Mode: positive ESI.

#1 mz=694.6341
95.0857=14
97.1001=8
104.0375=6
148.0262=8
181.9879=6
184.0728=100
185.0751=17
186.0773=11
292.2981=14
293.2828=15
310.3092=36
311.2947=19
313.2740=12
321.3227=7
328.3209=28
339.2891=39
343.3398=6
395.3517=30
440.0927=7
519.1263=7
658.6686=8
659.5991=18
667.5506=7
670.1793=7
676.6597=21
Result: Main product ions: 395.3517 C25H47O3+, 339.2891 C21H39O3+, 328.3209 C20H42NO2+, 310.3092 C20H40NO+. Level 4: C43H84NO5+. It comes off at 3867 s.

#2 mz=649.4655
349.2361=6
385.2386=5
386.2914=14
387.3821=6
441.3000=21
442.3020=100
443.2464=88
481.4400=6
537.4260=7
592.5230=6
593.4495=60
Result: Unknown. It comes off at 3875 s.

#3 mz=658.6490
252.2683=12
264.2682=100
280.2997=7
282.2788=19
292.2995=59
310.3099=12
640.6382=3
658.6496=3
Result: Fragment formulas: 310.3099 C20H40NO+, 292.2995 C20H38N+, 282.2788 C18H36NO+, 280.2997 C19H38N+, 264.2682 C18H34N+, 252.2683 C17H34N+. ceramide; Cer 44:2;O2; C44H85NO3; [M+H-H2O]+. Sum composition; the individual chains are not resolved. It comes off at 3871 s.

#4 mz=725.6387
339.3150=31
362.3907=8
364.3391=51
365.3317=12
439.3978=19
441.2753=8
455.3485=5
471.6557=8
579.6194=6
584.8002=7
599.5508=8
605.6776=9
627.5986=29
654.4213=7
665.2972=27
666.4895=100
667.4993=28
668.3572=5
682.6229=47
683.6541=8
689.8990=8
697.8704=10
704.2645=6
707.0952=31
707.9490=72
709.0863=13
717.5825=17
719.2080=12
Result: Not annotated. It comes off at 3912 s.

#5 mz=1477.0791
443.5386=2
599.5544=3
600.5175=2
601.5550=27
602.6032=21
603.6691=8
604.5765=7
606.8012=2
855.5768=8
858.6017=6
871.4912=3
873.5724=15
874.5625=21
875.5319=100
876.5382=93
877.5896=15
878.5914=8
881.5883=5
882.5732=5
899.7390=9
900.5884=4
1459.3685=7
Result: No confident match or formula. It comes off at 4051 s.

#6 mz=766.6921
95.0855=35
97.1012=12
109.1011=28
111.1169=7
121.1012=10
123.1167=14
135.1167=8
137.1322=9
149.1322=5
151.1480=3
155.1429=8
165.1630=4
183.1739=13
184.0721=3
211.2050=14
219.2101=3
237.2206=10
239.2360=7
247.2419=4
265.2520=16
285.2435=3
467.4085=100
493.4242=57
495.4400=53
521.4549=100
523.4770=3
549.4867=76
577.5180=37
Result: Main product ions: 549.4867 C35H65O4+, 521.4549 C33H61O4+, 467.4085 C29H55O4+. triacylglycerol; TG 44:1; C47H88O6; [M+NH4]+. It comes off at 4068 s.

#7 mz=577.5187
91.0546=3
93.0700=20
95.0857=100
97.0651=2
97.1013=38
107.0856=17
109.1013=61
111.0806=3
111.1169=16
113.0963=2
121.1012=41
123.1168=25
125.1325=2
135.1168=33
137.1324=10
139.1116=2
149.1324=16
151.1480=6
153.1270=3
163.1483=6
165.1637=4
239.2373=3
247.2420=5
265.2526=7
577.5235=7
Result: Peaks explained: 121.1012 C9H13+, 109.1013 C8H13+, 97.1013 C7H13+, 95.0857 C7H11+. The ion is C37H69O4+. Confidence 1.00. It comes off at 3990 s.

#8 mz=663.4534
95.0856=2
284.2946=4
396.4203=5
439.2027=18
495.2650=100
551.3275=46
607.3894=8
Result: Losses: C4H8 (butene) to 607.3894. Putatively Tris(2,4-di-tert-butylphenyl)phosphate (C42H63O4P, [M+H]+): CC(C)(C)c1ccc(OP(=O)(Oc2ccc(C(C)(C)C)cc2C(C)(C)C)Oc2ccc(C(C)(C)C)cc2C(C)(C)C)c(C(C)(C)C)c1. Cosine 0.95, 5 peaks. It comes off at 4016 s.

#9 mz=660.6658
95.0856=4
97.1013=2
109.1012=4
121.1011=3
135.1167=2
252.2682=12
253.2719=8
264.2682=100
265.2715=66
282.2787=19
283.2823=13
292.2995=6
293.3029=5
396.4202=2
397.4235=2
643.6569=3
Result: Lipid: Cer 18:1;O2/26:0 (C44H87NO3, [M+H-H2O]+). It comes off at 3982 s.

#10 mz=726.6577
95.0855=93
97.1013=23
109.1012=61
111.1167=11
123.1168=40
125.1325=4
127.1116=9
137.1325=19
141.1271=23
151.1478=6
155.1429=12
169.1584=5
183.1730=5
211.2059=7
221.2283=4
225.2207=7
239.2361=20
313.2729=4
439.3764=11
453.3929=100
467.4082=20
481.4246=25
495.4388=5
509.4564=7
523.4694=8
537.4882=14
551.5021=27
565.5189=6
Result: Main product ions: 453.3929 C28H53O4+, 123.1168 C9H15+, 109.1012 C8H13+, 95.0855 C7H11+. triacylglycerol; TG 41:0; C44H84O6; [M+NH4]+. Only the total of carbons and double bonds is known. It comes off at 4037 s.

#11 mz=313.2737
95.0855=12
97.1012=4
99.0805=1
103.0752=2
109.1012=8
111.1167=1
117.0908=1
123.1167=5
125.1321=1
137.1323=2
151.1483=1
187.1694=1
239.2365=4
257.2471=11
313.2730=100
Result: Main product ions: 257.2471 C16H33O2+, 109.1012 C8H13+, 95.0855 C7H11+. The ion is C19H37O3+. Class: Glycerolipids. Confidence 1.00. It comes off at 4044 s.

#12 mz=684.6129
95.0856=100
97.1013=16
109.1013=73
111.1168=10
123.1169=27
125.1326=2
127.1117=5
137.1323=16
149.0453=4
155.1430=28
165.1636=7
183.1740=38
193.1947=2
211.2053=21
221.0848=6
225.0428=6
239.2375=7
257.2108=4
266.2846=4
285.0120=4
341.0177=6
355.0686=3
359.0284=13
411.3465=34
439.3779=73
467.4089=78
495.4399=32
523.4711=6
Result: Fragment formulas: 467.4089 C29H55O4+, 439.3779 C27H51O4+, 95.0856 C7H11+. [M+NH4]+ of TG 38:0, C41H78O6 (rule-based lipid annotation). Only the total of carbons and double bonds is known. It comes off at 3903 s.

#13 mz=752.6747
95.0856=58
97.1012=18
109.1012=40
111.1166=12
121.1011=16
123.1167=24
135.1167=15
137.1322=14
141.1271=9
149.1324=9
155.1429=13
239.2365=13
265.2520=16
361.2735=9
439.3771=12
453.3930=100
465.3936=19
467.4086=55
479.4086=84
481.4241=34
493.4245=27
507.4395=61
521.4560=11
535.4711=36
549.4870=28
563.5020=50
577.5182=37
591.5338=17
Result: Fragments: 563.5020 C36H67O4+, 507.4395 C32H59O4+, 479.4086 C30H55O4+, 467.4086 C29H55O4+, 453.3930 C28H53O4+, 95.0856 C7H11+. triacylglycerol; TG 43:1; C46H86O6; [M+NH4]+. Sum composition; the individual chains are not resolved. It comes off at 4036 s.

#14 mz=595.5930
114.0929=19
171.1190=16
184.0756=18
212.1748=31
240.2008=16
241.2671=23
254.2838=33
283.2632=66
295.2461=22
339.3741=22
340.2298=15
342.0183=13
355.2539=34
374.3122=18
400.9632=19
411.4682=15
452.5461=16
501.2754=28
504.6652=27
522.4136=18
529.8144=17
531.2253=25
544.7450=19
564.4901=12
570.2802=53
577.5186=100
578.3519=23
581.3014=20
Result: Not annotated. It comes off at 3963 s.

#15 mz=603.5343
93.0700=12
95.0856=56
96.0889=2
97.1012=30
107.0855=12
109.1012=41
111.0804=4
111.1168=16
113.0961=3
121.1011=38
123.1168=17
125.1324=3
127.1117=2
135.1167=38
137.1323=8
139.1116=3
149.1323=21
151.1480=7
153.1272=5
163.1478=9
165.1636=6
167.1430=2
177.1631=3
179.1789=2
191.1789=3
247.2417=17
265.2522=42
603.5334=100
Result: Peaks explained: 265.2522 C18H33O+, 135.1167 C10H15+, 121.1011 C9H13+, 109.1012 C8H13+, 97.1012 C7H13+, 95.0856 C7H11+. The ion is C39H71O4+. Class: Glycerolipids. Confidence 1.00. It comes off at 3965 s.

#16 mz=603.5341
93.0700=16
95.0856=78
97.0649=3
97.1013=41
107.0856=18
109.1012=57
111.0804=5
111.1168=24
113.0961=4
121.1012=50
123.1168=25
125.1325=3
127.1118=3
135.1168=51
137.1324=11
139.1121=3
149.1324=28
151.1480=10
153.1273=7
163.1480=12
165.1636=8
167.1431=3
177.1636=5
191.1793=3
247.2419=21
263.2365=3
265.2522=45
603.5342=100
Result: Peaks explained: 265.2522 C18H33O+, 135.1168 C10H15+, 121.1012 C9H13+, 109.1012 C8H13+, 97.1013 C7H13+, 95.0856 C7H11+. Ion C39H71O4+, likely [M+H-H2O]+ of C39H72O5; structure open. Confidence 0.96. It comes off at 4026 s.

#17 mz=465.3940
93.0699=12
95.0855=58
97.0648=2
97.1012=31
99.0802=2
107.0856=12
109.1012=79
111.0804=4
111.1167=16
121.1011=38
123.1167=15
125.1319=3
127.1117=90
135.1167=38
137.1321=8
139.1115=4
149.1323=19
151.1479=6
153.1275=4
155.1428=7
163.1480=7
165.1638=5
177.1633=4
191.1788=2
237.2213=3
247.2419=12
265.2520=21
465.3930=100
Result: Fragments: 135.1167 C10H15+, 127.1117 C8H15O+, 109.1012 C8H13+, 95.0855 C7H11+. The ion is C29H53O4+. Class: Glycerolipids. Confidence 0.98. It comes off at 4012 s.

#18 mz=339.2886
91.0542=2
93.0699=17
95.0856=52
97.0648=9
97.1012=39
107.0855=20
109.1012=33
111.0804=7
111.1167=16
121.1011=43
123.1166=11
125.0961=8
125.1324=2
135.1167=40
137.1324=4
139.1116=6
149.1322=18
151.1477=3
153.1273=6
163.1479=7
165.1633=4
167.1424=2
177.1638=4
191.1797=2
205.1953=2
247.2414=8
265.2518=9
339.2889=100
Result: Assigned ions: 121.1011 C9H13+, 95.0856 C7H11+. The ion is C21H39O3+. Confidence 1.00. It comes off at 3851 s.

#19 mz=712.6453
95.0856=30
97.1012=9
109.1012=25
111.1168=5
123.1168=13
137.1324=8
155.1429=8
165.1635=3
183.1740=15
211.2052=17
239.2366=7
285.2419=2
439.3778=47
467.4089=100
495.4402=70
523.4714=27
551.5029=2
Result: Main product ions: 495.4402 C31H59O4+, 467.4089 C29H55O4+, 439.3778 C27H51O4+, 95.0856 C7H11+. Lipid: TG 40:0 (C43H82O6, [M+NH4]+). It comes off at 3988 s.

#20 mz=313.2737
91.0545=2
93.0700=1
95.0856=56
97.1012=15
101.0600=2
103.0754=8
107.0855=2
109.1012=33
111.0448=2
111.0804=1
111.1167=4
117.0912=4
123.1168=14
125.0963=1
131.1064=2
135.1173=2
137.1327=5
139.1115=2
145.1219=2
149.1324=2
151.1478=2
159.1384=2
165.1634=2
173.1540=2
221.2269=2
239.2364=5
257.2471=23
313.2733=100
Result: Fragments: 257.2471 C16H33O2+, 123.1168 C9H15+, 109.1012 C8H13+, 103.0754 C5H11O2+, 97.1012 C7H13+, 95.0856 C7H11+. The ion is C19H37O3+. Class: Glycerolipids. Confidence 1.00. It comes off at 3958 s.

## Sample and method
Sample origin: Homo sapiens
Acquired on: LTQ Orbitrap Velos
This injection: material: cultured lung cells, lipid extract; strain: Calu-3; method: lipidomics LC-MS/MS, positive mode, C18 column, LTQ Orbitrap Velos; extract: MPLEx chloroform/methanol, organic phase (lipids); treatment: pandemic H1N1 influenza virus (Cal04); time: 36 h
Title: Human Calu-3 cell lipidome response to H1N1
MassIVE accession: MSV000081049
